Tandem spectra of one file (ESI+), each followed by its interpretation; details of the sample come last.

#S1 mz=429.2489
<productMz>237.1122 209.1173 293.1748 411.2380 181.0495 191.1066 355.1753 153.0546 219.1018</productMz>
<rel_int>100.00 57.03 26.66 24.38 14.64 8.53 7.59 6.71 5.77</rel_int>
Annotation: The ion is C22H37O8+. Retention time: 492 s.
Peak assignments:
  m/z 411.2380 C22H35O7+
  m/z 355.1753 C18H27O7+
  m/z 293.1748 C17H25O4+
  m/z 237.1122 C13H17O4+
  m/z 219.1018 C13H15O3+
  m/z 209.1173 C12H17O3+
  m/z 191.1066 C12H15O2+
  m/z 181.0495 C9H9O4+
  m/z 153.0546 C8H9O3+

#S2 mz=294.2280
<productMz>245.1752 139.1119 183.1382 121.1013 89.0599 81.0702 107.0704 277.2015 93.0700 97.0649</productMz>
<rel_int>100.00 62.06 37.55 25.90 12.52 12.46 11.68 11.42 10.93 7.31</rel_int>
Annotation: Ion C14H32NO5+, likely [M+NH4]+ of C14H28O5; structure open. Retention time: 475 s.
Peak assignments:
  m/z 277.2015 C14H29O5+
  m/z 245.1752 C13H25O4+
  m/z 183.1382 C11H19O2+
  m/z 139.1119 C9H15O+
  m/z 121.1013 C9H13+
  m/z 107.0704 C4H11O3+
  m/z 97.0649 C6H9O+
  m/z 93.0700 C7H9+
  m/z 89.0599 C4H9O2+
  m/z 81.0702 C6H9+

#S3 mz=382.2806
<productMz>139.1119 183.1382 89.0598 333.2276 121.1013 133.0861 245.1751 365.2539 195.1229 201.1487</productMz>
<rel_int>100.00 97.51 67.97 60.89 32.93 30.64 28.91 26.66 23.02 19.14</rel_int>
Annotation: Ion C18H40NO7+, likely [M+NH4]+ of C18H36O7; structure open. Retention time: 490 s.
Peak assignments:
  m/z 365.2539 C18H37O7+
  m/z 333.2276 C17H33O6+
  m/z 201.1487 C11H21O3+
  m/z 195.1229 C8H19O5+
  m/z 183.1382 C11H19O2+
  m/z 139.1119 C9H15O+
  m/z 133.0861 C6H13O3+
  m/z 121.1013 C9H13+
  m/z 89.0598 C4H9O2+

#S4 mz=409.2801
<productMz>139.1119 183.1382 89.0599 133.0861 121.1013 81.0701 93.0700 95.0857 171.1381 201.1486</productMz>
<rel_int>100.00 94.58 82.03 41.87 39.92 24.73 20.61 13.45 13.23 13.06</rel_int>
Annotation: Ion C20H41O8+, likely [M+H]+ of C20H40O8; structure open. Retention time: 493 s.
Peak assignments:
  m/z 201.1486 C11H21O3+
  m/z 183.1382 C11H19O2+
  m/z 171.1381 C10H19O2+
  m/z 139.1119 C9H15O+
  m/z 133.0861 C6H13O3+
  m/z 121.1013 C9H13+
  m/z 95.0857 C7H11+
  m/z 93.0700 C7H9+
  m/z 89.0599 C4H9O2+
  m/z 81.0701 C6H9+

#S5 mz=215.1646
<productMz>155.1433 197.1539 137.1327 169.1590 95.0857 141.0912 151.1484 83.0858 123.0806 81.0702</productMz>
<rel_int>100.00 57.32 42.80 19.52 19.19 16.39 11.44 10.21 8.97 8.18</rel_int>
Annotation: Ion C12H23O3+, likely [M+H]+ of C12H22O3; structure open. Retention time: 471 s.
Peak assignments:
  m/z 197.1539 C12H21O2+
  m/z 169.1590 C11H21O+
  m/z 155.1433 C10H19O+
  m/z 151.1484 C11H19+
  m/z 141.0912 C8H13O2+
  m/z 137.1327 C10H17+
  m/z 95.0857 C7H11+
  m/z 83.0858 C6H11+
  m/z 81.0702 C6H9+

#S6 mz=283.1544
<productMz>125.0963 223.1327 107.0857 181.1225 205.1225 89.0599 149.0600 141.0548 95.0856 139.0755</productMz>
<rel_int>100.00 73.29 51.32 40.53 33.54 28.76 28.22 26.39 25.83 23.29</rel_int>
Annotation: The ion is C15H23O5+. Retention time: 477 s.
Peak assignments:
  m/z 223.1327 C13H19O3+
  m/z 205.1225 C13H17O2+
  m/z 181.1225 C11H17O2+
  m/z 149.0600 C9H9O2+
  m/z 141.0548 C7H9O3+
  m/z 139.0755 C8H11O2+
  m/z 125.0963 C8H13O+
  m/z 107.0857 C8H11+
  m/z 95.0856 C7H11+
  m/z 89.0599 C4H9O2+

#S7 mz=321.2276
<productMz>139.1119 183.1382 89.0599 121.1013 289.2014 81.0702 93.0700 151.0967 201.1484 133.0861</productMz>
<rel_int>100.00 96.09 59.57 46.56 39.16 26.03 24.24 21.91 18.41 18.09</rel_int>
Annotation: Ion C16H33O6+, likely [M+H]+ of C16H32O6; structure open. Retention time: 483 s.
Peak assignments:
  m/z 289.2014 C15H29O5+
  m/z 201.1484 C11H21O3+
  m/z 151.0967 C6H15O4+
  m/z 139.1119 C9H15O+
  m/z 133.0861 C6H13O3+
  m/z 121.1013 C9H13+
  m/z 93.0700 C7H9+
  m/z 89.0599 C4H9O2+
  m/z 81.0702 C6H9+

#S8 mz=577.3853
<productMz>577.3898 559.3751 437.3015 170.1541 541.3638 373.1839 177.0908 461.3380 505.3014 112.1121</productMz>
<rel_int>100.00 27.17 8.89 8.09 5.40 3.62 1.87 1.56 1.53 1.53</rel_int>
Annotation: No confident match or formula. Retention time: 489 s.

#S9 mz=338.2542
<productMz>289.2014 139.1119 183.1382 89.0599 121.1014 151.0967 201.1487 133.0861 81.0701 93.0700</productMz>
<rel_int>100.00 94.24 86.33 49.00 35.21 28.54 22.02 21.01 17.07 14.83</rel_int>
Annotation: Ion C16H36NO6+, likely [M+NH4]+ of C16H32O6; structure open. Retention time: 483 s.
Peak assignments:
  m/z 289.2014 C15H29O5+
  m/z 183.1382 C11H19O2+
  m/z 151.0967 C6H15O4+
  m/z 139.1119 C9H15O+
  m/z 133.0861 C6H13O3+
  m/z 121.1014 C9H13+
  m/z 93.0700 C7H9+
  m/z 89.0599 C4H9O2+
  m/z 81.0701 C6H9+

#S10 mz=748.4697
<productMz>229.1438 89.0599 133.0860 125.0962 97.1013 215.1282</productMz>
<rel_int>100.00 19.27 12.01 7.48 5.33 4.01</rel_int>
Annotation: Ion C34H70NO16+, likely [M+NH4]+ of C34H66O16; structure open. Retention time: 490 s.
Peak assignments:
  m/z 229.1438 C12H21O4+
  m/z 215.1282 C11H19O4+
  m/z 133.0860 C6H13O3+
  m/z 125.0962 C8H13O+
  m/z 97.1013 C7H13+
  m/z 89.0599 C4H9O2+
Candidates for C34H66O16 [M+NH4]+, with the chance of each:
  0.09 COC(=O)CCCCCCCC(=O)OCCOCCOCCOCCOCCOCCOCCOCCOCCOCCOCCOCCO (in silico)
  0.03 O=C(O)CCCCCCCCC(=O)OCCOCCOCCOCCOCCOCCOCCOCCOCCOCCOCCOCCO (in silico)
  0.88 something else

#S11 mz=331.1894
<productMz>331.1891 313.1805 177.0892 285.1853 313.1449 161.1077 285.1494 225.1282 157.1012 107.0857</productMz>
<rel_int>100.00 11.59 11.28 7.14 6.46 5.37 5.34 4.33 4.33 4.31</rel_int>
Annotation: The ion is C20H27O4+. Retention time: 473 s.
Peak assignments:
  m/z 331.1891 C20H27O4+ precursor
  m/z 313.1805 C20H25O3+
  m/z 285.1853 C19H25O2+
  m/z 285.1494 C18H21O3+
  m/z 225.1282 C16H17O+
  m/z 157.1012 C12H13+
  m/z 107.0857 C8H11+

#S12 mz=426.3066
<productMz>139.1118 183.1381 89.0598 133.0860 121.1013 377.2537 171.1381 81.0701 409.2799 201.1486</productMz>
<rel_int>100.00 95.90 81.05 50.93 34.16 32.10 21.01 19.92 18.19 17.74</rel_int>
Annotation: Ion C20H44NO8+, likely [M+NH4]+ of C20H40O8; structure open. Retention time: 493 s.
Peak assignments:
  m/z 409.2799 C20H41O8+
  m/z 377.2537 C19H37O7+
  m/z 201.1486 C11H21O3+
  m/z 183.1381 C11H19O2+
  m/z 171.1381 C10H19O2+
  m/z 139.1118 C9H15O+
  m/z 133.0860 C6H13O3+
  m/z 121.1013 C9H13+
  m/z 89.0598 C4H9O2+
  m/z 81.0701 C6H9+
Candidates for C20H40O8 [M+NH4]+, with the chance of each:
  0.13 COC(=O)CCCCCCCCOCCOCCOCCOCCOCCO (in silico)
  0.87 something else

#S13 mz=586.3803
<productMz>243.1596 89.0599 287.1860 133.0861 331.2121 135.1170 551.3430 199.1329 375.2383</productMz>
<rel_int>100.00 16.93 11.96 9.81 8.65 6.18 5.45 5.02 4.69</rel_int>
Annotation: Ion C27H56NO12+, likely [M+NH4]+ of C27H52O12; structure open. Retention time: 472 s.
Peak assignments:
  m/z 551.3430 C27H51O11+
  m/z 287.1860 C15H27O5+
  m/z 243.1596 C13H23O4+
  m/z 199.1329 C11H19O3+
  m/z 135.1170 C10H15+
  m/z 133.0861 C6H13O3+
  m/z 89.0599 C4H9O2+
Candidates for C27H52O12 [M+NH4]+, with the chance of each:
  0.15 O=C(CCCCCCCCCC(=O)OCCOCCOCCOCCO)OCCOCCOCCOCCO (in silico)
  0.85 something else

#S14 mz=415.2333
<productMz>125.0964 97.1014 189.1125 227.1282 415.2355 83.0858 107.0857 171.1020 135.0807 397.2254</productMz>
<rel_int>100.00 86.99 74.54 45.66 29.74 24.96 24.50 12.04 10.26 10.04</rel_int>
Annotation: The ion is C21H35O8+. Retention time: 472 s.
Peak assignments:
  m/z 415.2355 C21H35O8+ precursor
  m/z 227.1282 C12H19O4+
  m/z 189.1125 C9H17O4+
  m/z 171.1020 C9H15O3+
  m/z 135.0807 C9H11O+
  m/z 125.0964 C8H13O+
  m/z 107.0857 C8H11+
  m/z 97.1014 C7H13+
  m/z 83.0858 C6H11+

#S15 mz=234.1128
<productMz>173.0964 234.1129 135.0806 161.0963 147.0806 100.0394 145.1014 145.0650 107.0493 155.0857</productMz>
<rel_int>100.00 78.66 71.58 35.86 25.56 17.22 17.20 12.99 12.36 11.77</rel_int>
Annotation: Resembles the [M+H]+ spectrum of Metaxalone (Cc1cc(C)cc(OCC2CNC(=O)O2)c1, m/z 222.1125); the precursor differs by +C. 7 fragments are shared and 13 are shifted. That gives C13H15NO3 ([M+H]+). The link is tentative. Retention time: 488 s.
Peak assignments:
  m/z 234.1129 C13H16NO3+ precursor
  m/z 173.0964 C12H13O+
  m/z 161.0963 C11H13O+
  m/z 155.0857 C12H11+
  m/z 147.0806 C10H11O+
  m/z 145.1014 C11H13+
  m/z 145.0650 C10H9O+
  m/z 135.0806 C9H11O+
  m/z 107.0493 C7H7O+
  m/z 100.0394 C4H6NO2+

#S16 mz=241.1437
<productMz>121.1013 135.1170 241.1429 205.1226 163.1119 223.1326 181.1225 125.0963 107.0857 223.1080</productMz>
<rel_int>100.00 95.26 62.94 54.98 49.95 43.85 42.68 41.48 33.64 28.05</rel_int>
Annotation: Ion C13H21O4+, likely [M+H]+ of C13H20O4; structure open. Retention time: 483 s.
Peak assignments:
  m/z 241.1429 C13H21O4+ precursor
  m/z 223.1326 C13H19O3+
  m/z 205.1226 C13H17O2+
  m/z 181.1225 C11H17O2+
  m/z 163.1119 C11H15O+
  m/z 135.1170 C10H15+
  m/z 125.0963 C8H13O+
  m/z 121.1013 C9H13+
  m/z 107.0857 C8H11+

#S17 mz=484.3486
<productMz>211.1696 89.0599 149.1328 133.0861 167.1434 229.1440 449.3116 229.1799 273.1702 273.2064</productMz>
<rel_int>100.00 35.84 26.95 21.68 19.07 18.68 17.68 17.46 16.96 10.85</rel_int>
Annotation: Ion C23H50NO9+, likely [M+NH4]+ of C23H46O9; structure open. Retention time: 490 s.
Peak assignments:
  m/z 449.3116 C23H45O8+
  m/z 229.1799 C13H25O3+
  m/z 229.1440 C12H21O4+
  m/z 211.1696 C13H23O2+
  m/z 167.1434 C11H19O+
  m/z 149.1328 C11H17+
  m/z 133.0861 C6H13O3+
  m/z 89.0599 C4H9O2+

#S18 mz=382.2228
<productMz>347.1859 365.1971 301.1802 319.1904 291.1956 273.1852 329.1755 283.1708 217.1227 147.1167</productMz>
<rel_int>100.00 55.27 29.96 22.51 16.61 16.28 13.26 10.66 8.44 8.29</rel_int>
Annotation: Ion C20H32NO6+, likely [M+NH4]+ of C20H28O6; structure open. Retention time: 485 s.
Peak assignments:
  m/z 365.1971 C20H29O6+
  m/z 347.1859 C20H27O5+
  m/z 329.1755 C20H25O4+
  m/z 319.1904 C19H27O4+
  m/z 301.1802 C19H25O3+
  m/z 291.1956 C18H27O3+
  m/z 273.1852 C18H25O2+
  m/z 217.1227 C14H17O2+
  m/z 147.1167 C11H15+

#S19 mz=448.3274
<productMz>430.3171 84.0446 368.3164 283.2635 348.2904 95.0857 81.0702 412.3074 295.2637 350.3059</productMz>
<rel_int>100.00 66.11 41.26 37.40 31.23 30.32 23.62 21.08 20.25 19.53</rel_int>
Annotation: Ion C23H46NO7+, likely [M+H]+ of C23H45NO7; structure open. Retention time: 488 s.
Peak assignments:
  m/z 430.3171 C23H44NO6+
  m/z 412.3074 C23H42NO5+
  m/z 368.3164 C22H42NO3+
  m/z 350.3059 C22H40NO2+
  m/z 348.2904 C22H38NO2+
  m/z 295.2637 C19H35O2+
  m/z 283.2635 C18H35O2+
  m/z 95.0857 C7H11+
  m/z 84.0446 C4H6NO+
  m/z 81.0702 C6H9+

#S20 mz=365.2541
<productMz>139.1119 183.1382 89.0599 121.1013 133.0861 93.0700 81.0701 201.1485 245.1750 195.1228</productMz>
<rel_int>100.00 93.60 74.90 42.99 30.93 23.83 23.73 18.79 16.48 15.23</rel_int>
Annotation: Ion C18H37O7+, likely [M+H]+ of C18H36O7; structure open. Retention time: 491 s.
Peak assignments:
  m/z 245.1750 C13H25O4+
  m/z 201.1485 C11H21O3+
  m/z 195.1228 C8H19O5+
  m/z 183.1382 C11H19O2+
  m/z 139.1119 C9H15O+
  m/z 133.0861 C6H13O3+
  m/z 121.1013 C9H13+
  m/z 93.0700 C7H9+
  m/z 89.0599 C4H9O2+
  m/z 81.0701 C6H9+

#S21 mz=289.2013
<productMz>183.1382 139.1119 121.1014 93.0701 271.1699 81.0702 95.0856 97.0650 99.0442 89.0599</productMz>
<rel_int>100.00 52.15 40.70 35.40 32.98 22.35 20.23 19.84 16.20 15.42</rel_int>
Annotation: The ion is C15H29O5+. May be an in-source fragment. Retention time: 484 s.
Peak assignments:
  m/z 183.1382 C11H19O2+
  m/z 139.1119 C9H15O+
  m/z 121.1014 C9H13+
  m/z 99.0442 C5H7O2+
  m/z 97.0650 C6H9O+
  m/z 95.0856 C7H11+
  m/z 93.0701 C7H9+
  m/z 89.0599 C4H9O2+
  m/z 81.0702 C6H9+

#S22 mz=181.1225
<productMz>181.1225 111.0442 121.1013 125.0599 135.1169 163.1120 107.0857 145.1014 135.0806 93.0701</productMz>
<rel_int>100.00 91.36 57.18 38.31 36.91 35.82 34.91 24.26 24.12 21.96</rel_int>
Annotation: The ion is C11H17O2+. May be an in-source fragment of S16. Retention time: 485 s.
Peak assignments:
  m/z 181.1225 C11H17O2+ precursor
  m/z 163.1120 C11H15O+
  m/z 145.1014 C11H13+
  m/z 135.1169 C10H15+
  m/z 135.0806 C9H11O+
  m/z 125.0599 C7H9O2+
  m/z 121.1013 C9H13+
  m/z 111.0442 C6H7O2+
  m/z 107.0857 C8H11+
  m/z 93.0701 C7H9+

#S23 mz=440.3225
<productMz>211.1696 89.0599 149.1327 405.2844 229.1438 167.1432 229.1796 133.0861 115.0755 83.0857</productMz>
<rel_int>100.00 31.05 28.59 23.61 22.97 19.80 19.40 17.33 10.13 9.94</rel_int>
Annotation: Ion C21H46NO8+, likely [M+NH4]+ of C21H42O8; structure open. Retention time: 486 s.
Peak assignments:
  m/z 405.2844 C21H41O7+
  m/z 229.1796 C13H25O3+
  m/z 229.1438 C12H21O4+
  m/z 211.1696 C13H23O2+
  m/z 167.1432 C11H19O+
  m/z 149.1327 C11H17+
  m/z 133.0861 C6H13O3+
  m/z 115.0755 C6H11O2+
  m/z 89.0599 C4H9O2+
  m/z 83.0857 C6H11+

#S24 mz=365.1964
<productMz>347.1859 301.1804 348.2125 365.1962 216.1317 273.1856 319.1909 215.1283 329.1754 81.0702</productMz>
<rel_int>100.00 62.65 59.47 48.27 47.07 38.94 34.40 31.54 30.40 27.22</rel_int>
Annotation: Ion C20H29O6+, likely [M+H]+ of C20H28O6; structure open. Retention time: 484 s.
Peak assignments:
  m/z 365.1962 C20H29O6+ precursor
  m/z 347.1859 C20H27O5+
  m/z 329.1754 C20H25O4+
  m/z 319.1909 C19H27O4+
  m/z 301.1804 C19H25O3+
  m/z 273.1856 C18H25O2+
  m/z 215.1283 C11H19O4+
  m/z 81.0702 C6H9+

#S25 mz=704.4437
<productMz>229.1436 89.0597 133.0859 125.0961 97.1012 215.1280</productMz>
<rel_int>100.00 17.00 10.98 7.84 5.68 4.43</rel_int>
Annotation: Ion C32H66NO15+, likely [M+NH4]+ of C32H62O15; structure open. Likely class: Fatty Acyls. Retention time: 486 s.
Peak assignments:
  m/z 229.1436 C12H21O4+
  m/z 215.1280 C11H19O4+
  m/z 133.0859 C6H13O3+
  m/z 125.0961 C8H13O+
  m/z 97.1012 C7H13+
  m/z 89.0597 C4H9O2+
Candidates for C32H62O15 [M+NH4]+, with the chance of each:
  0.16 COC(=O)CCCCCCCC(=O)OCCOCCOCCOCCOCCOCCOCCOCCOCCOCCOCCO (in silico)
  0.84 something else

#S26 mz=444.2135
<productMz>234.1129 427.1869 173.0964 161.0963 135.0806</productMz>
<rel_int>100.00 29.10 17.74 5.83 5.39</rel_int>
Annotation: The ion is C23H30N3O6+. Retention time: 487 s.
Peak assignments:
  m/z 427.1869 C23H27N2O6+
  m/z 234.1129 C13H16NO3+
  m/z 173.0964 C12H13O+
  m/z 161.0963 C11H13O+
  m/z 135.0806 C9H11O+

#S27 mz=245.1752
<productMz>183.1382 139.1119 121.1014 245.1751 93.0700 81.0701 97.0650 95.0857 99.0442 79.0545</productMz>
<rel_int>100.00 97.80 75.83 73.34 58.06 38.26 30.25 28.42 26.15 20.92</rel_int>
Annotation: The ion is C13H25O4+. Retention time: 474 s.
Peak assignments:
  m/z 245.1751 C13H25O4+ precursor
  m/z 183.1382 C11H19O2+
  m/z 139.1119 C9H15O+
  m/z 121.1014 C9H13+
  m/z 99.0442 C5H7O2+
  m/z 97.0650 C6H9O+
  m/z 95.0857 C7H11+
  m/z 93.0700 C7H9+
  m/z 81.0701 C6H9+
  m/z 79.0545 C6H7+

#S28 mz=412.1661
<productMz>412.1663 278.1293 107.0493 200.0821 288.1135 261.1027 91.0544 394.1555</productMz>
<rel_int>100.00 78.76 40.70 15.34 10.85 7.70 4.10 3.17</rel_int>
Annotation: [M+H]+ of Coelenteramide (C25H21N3O3); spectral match. O=C(Cc1ccc(O)cc1)Nc1ncc(-c2ccc(O)cc2)nc1Cc1ccccc1. Retention time: 477 s.
Peak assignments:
  m/z 412.1663 C25H22N3O3+ precursor
  m/z 394.1555 C25H20N3O2+
  m/z 288.1135 C18H14N3O+
  m/z 278.1293 C17H16N3O+
  m/z 261.1027 C17H13N2O+
  m/z 200.0821 C11H10N3O+
  m/z 107.0493 C7H7O+ hydroxybenzyl
  m/z 91.0544 C7H7+ benzyl/tropylium

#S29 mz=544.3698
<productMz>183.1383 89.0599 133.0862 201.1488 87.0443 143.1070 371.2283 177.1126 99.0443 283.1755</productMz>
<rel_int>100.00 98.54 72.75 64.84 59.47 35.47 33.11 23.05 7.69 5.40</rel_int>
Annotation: Ion C25H54NO11+, likely [M+NH4]+ of C25H50O11; structure open. Retention time: 474 s.
Peak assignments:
  m/z 371.2283 C16H35O9+
  m/z 283.1755 C12H27O7+
  m/z 201.1488 C11H21O3+
  m/z 183.1383 C11H19O2+
  m/z 177.1126 C8H17O4+
  m/z 143.1070 C8H15O2+
  m/z 133.0862 C6H13O3+
  m/z 99.0443 C5H7O2+
  m/z 89.0599 C4H9O2+
  m/z 87.0443 C4H7O2+

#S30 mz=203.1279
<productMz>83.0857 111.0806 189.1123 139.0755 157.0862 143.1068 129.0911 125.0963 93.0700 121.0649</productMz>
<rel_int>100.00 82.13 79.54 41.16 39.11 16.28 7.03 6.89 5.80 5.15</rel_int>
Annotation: Ion C10H19O4+, likely [M+H]+ of C10H18O4; structure open. Likely class: Fatty Acyls. Retention time: 492 s.
Peak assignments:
  m/z 189.1123 C9H17O4+
  m/z 157.0862 C8H13O3+
  m/z 143.1068 C8H15O2+
  m/z 139.0755 C8H11O2+
  m/z 129.0911 C7H13O2+
  m/z 125.0963 C8H13O+
  m/z 121.0649 C8H9O+
  m/z 111.0806 C7H11O+
  m/z 93.0700 C7H9+
  m/z 83.0857 C6H11+
Candidates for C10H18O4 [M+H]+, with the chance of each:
  0.18 8-ethoxy-8-oxooctanoic acid, CCOC(=O)CCCCCCC(=O)O
  0.13 Dimethyl suberate, COC(=O)CCCCCCC(=O)OC
  0.09 Sebacic acid, O=C(O)CCCCCCCCC(=O)O
  0.08 COC(=O)CCCCCCCC(=O)O
  0.52 something else

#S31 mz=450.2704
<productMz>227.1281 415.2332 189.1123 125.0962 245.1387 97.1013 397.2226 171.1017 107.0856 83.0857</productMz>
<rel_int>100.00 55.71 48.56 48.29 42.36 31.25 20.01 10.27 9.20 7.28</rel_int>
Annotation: Tentative composition C21H40NO9+. Retention time: 479 s.
Peak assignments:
  m/z 415.2332 C21H35O8+
  m/z 397.2226 C21H33O7+
  m/z 245.1387 C12H21O5+
  m/z 227.1281 C12H19O4+
  m/z 189.1123 C9H17O4+
  m/z 171.1017 C9H15O3+
  m/z 125.0962 C8H13O+
  m/z 107.0856 C8H11+
  m/z 97.1013 C7H13+
  m/z 83.0857 C6H11+

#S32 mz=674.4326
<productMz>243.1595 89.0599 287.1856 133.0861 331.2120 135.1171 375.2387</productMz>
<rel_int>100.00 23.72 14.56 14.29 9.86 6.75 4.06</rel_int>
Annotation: Ion C31H64NO14+, likely [M+NH4]+ of C31H60O14; structure open. Retention time: 477 s.
Peak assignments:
  m/z 331.2120 C17H31O6+
  m/z 287.1856 C15H27O5+
  m/z 243.1595 C13H23O4+
  m/z 135.1171 C10H15+
  m/z 133.0861 C6H13O3+
  m/z 89.0599 C4H9O2+
Candidates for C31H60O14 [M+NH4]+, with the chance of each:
  0.09 O=C(O)CCCCCCCCCC(=O)OCCOCCOCCOCCOCCOCCOCCOCCOCCOCCO (in silico)
  0.03 O=C(CCCCCCCCCC(=O)OCCOCCOCCOCCOCCOCCO)OCCOCCOCCOCCO (in silico)
  0.88 something else

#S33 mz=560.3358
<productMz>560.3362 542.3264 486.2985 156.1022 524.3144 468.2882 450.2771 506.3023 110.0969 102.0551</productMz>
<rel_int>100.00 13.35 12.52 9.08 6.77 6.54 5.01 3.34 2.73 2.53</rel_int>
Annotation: Ion C28H51NO8P+; neutral C28H50NO8P, RDBE 5; structure open. Retention time: 476 s.
Peak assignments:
  m/z 560.3362 C28H51NO8P+ precursor
  m/z 542.3264 C28H49NO7P+
  m/z 524.3144 C28H47NO6P+
  m/z 506.3023 C28H45NO5P+
  m/z 486.2985 C25H45NO6P+
  m/z 468.2882 C25H43NO5P+
  m/z 450.2771 C25H41NO4P+
  m/z 156.1022 C8H14NO2+
  m/z 110.0969 C7H12N+
  m/z 102.0551 C4H8NO2+

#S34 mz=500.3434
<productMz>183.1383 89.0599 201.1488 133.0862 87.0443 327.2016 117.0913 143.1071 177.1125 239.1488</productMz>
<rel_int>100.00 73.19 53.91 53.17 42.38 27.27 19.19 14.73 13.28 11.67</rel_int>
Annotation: Ion C23H50NO10+, likely [M+NH4]+ of C23H46O10; structure open. Retention time: 471 s.
Peak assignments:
  m/z 327.2016 C14H31O8+
  m/z 239.1488 C10H23O6+
  m/z 201.1488 C11H21O3+
  m/z 183.1383 C11H19O2+
  m/z 177.1125 C8H17O4+
  m/z 143.1071 C8H15O2+
  m/z 133.0862 C6H13O3+
  m/z 117.0913 C6H13O2+
  m/z 89.0599 C4H9O2+
  m/z 87.0443 C4H7O2+

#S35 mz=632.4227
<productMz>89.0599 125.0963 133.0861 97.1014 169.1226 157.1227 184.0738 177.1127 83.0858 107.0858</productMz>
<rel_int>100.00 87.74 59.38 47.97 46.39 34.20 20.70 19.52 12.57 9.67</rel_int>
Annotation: Ion C29H62NO13+, likely [M+NH4]+ of C29H58O13; structure open. Retention time: 470 s.
Peak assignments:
  m/z 184.0738 C9H12O4+•
  m/z 177.1127 C8H17O4+
  m/z 169.1226 C10H17O2+
  m/z 157.1227 C9H17O2+
  m/z 133.0861 C6H13O3+
  m/z 125.0963 C8H13O+
  m/z 107.0858 C8H11+
  m/z 97.1014 C7H13+
  m/z 89.0599 C4H9O2+
  m/z 83.0858 C6H11+
Candidates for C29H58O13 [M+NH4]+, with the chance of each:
  0.16 COC(=O)CCCCCCCOCCOCCOCCOCCOCCOCCOCCOCCOCCOCCO (in silico)
  0.84 something else

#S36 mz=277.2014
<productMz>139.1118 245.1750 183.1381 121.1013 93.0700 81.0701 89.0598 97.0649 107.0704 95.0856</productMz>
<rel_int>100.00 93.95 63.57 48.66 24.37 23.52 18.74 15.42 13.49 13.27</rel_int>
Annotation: Ion C14H29O5+, likely [M+H]+ of C14H28O5; structure open. Retention time: 475 s.
Peak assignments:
  m/z 245.1750 C13H25O4+
  m/z 183.1381 C11H19O2+
  m/z 139.1118 C9H15O+
  m/z 121.1013 C9H13+
  m/z 107.0704 C4H11O3+
  m/z 97.0649 C6H9O+
  m/z 95.0856 C7H11+
  m/z 93.0700 C7H9+
  m/z 89.0598 C4H9O2+
  m/z 81.0701 C6H9+

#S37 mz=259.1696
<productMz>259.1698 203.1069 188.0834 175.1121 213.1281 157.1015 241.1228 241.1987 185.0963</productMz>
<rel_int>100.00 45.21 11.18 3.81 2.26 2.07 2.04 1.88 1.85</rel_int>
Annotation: The ion is C17H23O2+. Retention time: 488 s.
Peak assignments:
  m/z 259.1698 C17H23O2+ precursor
  m/z 213.1281 C15H17O+
  m/z 203.1069 C13H15O2+
  m/z 188.0834 C12H12O2+•
  m/z 185.0963 C13H13O+
  m/z 175.1121 C12H15O+
  m/z 157.1015 C12H13+

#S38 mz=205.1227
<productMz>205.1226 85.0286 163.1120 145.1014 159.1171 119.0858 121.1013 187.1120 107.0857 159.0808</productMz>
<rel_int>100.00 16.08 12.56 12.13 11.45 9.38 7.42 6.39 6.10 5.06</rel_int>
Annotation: The ion is C13H17O2+. Retention time: 473 s.
Peak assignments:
  m/z 205.1226 C13H17O2+ precursor
  m/z 187.1120 C13H15O+
  m/z 163.1120 C11H15O+
  m/z 159.1171 C12H15+
  m/z 159.0808 C11H11O+
  m/z 145.1014 C11H13+
  m/z 121.1013 C9H13+
  m/z 119.0858 C9H11+
  m/z 107.0857 C8H11+
  m/z 85.0286 C4H5O2+

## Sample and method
Source given for the study: environmental samples
Mass spectrometer: Q Exactive
Material: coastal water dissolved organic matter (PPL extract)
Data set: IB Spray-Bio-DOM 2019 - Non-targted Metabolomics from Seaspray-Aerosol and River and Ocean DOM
Keywords: Sea Spray, Aerosol, DOM, Xenobiotics, Non-Targetd Metabolomics
